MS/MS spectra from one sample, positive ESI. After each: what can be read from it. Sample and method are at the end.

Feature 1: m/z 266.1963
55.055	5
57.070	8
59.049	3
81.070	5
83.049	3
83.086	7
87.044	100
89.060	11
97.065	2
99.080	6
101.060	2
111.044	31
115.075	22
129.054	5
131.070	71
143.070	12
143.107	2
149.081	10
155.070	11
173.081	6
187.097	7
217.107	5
C12H28NO5+; most likely C12H24O5 as [M+NH4]+. No structure assigned. Eluted at 178 s.
Peak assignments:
  149.081 C6H13O4+
  143.070 C7H11O3+
  131.070 C6H11O3+
  129.054 C6H9O3+
  115.075 C6H11O2+
  111.044 C6H7O2+
  99.080 C6H11O+
  89.060 C4H9O2+
  87.044 C4H7O2+
  83.086 C6H11+
  81.070 C6H9+
  57.070 C4H9+
  55.055 C4H7+

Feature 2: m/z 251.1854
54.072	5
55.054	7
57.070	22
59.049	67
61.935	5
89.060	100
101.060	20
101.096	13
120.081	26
Formula only (level 4): C12H26O5, [M+H]+. Eluted at 178 s.
Peak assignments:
  101.096 C6H13O+
  101.060 C5H9O2+
  89.060 C4H9O2+
  59.049 C3H7O+
  57.070 C4H9+
  55.054 C4H7+

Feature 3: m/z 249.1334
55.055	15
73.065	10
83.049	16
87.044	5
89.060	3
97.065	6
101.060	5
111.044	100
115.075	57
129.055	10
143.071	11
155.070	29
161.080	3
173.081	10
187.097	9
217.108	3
C11H21O6+; most likely C11H20O6 as [M+H]+. No structure assigned. Eluted at 174 s.
Structure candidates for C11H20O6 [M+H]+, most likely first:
  6-O-[2-(2-hydroxyethoxy)ethyl] 1-O-methyl hexanedioate, COC(=O)CCCCC(=O)OCCOCCO (in silico): 13%
  O=C(O)CCCCCC(=O)OCCOCCO (in silico): 4%
  something else: 83%
Peak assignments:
  187.097 C9H15O4+ loss of C2H6O2
  173.081 C8H13O4+ loss of C3H8O2
  155.070 C8H11O3+ loss of C3H10O3
  143.071 C7H11O3+
  129.055 C6H9O3+
  115.075 C6H11O2+
  111.044 C6H7O2+
  101.060 C5H9O2+
  97.065 C6H9O+
  87.044 C4H7O2+
  83.049 C5H7O+
  73.065 C4H9O+
  55.055 C4H7+

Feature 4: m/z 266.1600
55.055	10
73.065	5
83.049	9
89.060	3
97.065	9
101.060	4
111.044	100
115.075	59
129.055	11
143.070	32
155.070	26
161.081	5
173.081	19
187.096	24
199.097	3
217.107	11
C11H24NO6+; most likely C11H20O6 as [M+NH4]+. No structure assigned. Eluted at 172 s.
Structure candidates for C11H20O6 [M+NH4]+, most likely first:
  6-O-[2-(2-hydroxyethoxy)ethyl] 1-O-methyl hexanedioate, COC(=O)CCCCC(=O)OCCOCCO (in silico): 15%
  O=C(O)CCCCCC(=O)OCCOCCO (in silico): 3%
  something else: 82%
Peak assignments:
  217.107 C10H17O5+ loss of CH7NO
  187.096 C9H15O4+ loss of C2H9NO2
  173.081 C8H13O4+ loss of C3H11NO2
  161.081 C7H13O4+
  155.070 C8H11O3+
  143.070 C7H11O3+
  129.055 C6H9O3+
  115.075 C6H11O2+
  111.044 C6H7O2+
  97.065 C6H9O+
  83.049 C5H7O+
  73.065 C4H9O+
  55.055 C4H7+

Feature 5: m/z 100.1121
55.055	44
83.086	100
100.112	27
Ion formula C6H14N+; adduct and structure open. Eluted at 174 s.
Peak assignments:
  100.112 C6H14N+ precursor
  83.086 C6H11+ loss of NH3
  55.055 C4H7+ loss of C2H7N

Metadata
Organism: Mus musculus
Mass spectrometer: Q Exactive
Method: Q Exactive; 13C6-glucose labelling
Material: bone marrow-derived macrophages
Dataset: Hexokinase BMDM Metabolomics fully labeled carbon glucose
Accession: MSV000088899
